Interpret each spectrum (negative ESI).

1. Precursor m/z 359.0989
59.014	14	C2H3O2-
71.014	7	C3H3O2-
89.025	7	C3H5O3-
95.014	2
101.024	5	C4H5O3-
119.035	4	C4H7O4-
123.009	12
123.045	5	C7H7O2-
125.024	1
135.045	8	C8H7O2-
138.032	76	C7H6O3-•
153.020	3
153.056	91	C8H9O3-
164.048	1
166.998	2
179.035	2
179.056	1
179.071	2
182.022	50	C8H6O5-•
197.046	100	C9H9O5-
197.082	6	C10H13O4-
359.099	40	precursor
Best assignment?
Likely formula C15H20O10 ([M-H]-, ion C15H19O10-). Class: Tannins. Energy setting: 27.5.

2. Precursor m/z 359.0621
57.035	1
59.014	5	C2H3O2-
71.014	3
83.014	8	C4H3O2-
89.024	3
101.024	2
109.029	7	C6H5O2-
113.024	1
125.024	36	C6H5O3-
135.009	1
135.045	5	C8H7O2-
149.024	4
151.004	14
153.019	100	C7H5O4-
177.019	1
178.999	4
315.073	7	C13H15O9- loss of CO2
359.062	24	precursor
Which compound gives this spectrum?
Likely formula C14H16O11 ([M-H]-, ion C14H15O11-). Class: Organooxygen compounds. Energy setting: 27.5.
Possible structures for C14H16O11 [M-H]- (probability): O=C(O)C(=O)c1c(O)cc(OC2OC(CO)C(O)C(O)C2O)cc1O (in silico): 0.09 | O=C(O)C(=O)c1c(O)cc(O)cc1OC1OC(CO)C(O)C(O)C1O (in silico): 0.04 | other: 0.87

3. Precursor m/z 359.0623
59.014	1
83.014	7	C4H3O2-
85.029	1
109.029	9	C6H5O2-
111.009	2
125.024	38	C6H5O3-
135.045	1
149.025	1
151.004	10
153.019	100	C7H5O4-
167.034	1
177.019	2
178.998	2
182.059	2
195.030	1
197.082	3
287.077	1
315.072	7	C13H15O9- loss of CO2
341.052	1
359.062	23	precursor
Which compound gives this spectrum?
Likely formula C14H16O11 ([M-H]-, ion C14H15O11-). Class: Organooxygen compounds. Energy setting: 27.5.
Possible structures for C14H16O11 [M-H]- (probability): O=C(O)C(=O)c1c(O)cc(OC2OC(CO)C(O)C(O)C2O)cc1O (in silico): 0.09 | O=C(O)C(=O)c1c(O)cc(O)cc1OC1OC(CO)C(O)C(O)C1O (in silico): 0.04 | other: 0.87

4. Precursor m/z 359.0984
59.014	93	C2H3O2-
71.014	37	C3H3O2-
83.014	13	C4H3O2-
85.029	15	C4H5O2-
89.024	60	C3H5O3-
101.024	25	C4H5O3-
107.050	8	C7H7O-
109.029	9	C6H5O2-
113.024	22	C5H5O3-
119.035	20	C4H7O4-
125.024	29	C6H5O3-
135.045	39	C8H7O2-
137.024	4
149.061	3
151.004	9
151.040	7	C8H7O3-
153.019	100	C7H5O4-
153.055	4
179.056	8	C6H11O6-
315.072	9	C13H15O9- loss of C2H4O
315.109	21	C14H19O8- loss of CO2
359.099	32	precursor
Identity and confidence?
Likely formula C15H20O10 ([M-H]-, ion C15H19O10-). Energy setting: 27.5.

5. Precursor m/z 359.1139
59.014	8	C2H3O2-
99.009	24	C4H3O3-
109.030	31	C6H5O2-
121.029	4	C7H5O2-
122.037	15	C7H6O2-•
122.061	3
123.045	60	C7H7O2-
124.077	3
131.049	3	C9H7O-
137.061	4	C8H9O2-
146.061	7
147.045	11	C9H7O2-
149.061	16	C9H9O2-
150.092	3
221.046	4	C11H9O5-
235.061	14	C12H11O5-
243.114	11
296.104	4
298.085	3
313.107	9
315.135	20
359.114	100	precursor
Annotation?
The ion is C19H19O7-. Class: Furanoid lignans. Energy setting: 27.5.

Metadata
Species named by the depositors: Taxus wallichiana var. chinensis
Instrument: Q Exactive
Title: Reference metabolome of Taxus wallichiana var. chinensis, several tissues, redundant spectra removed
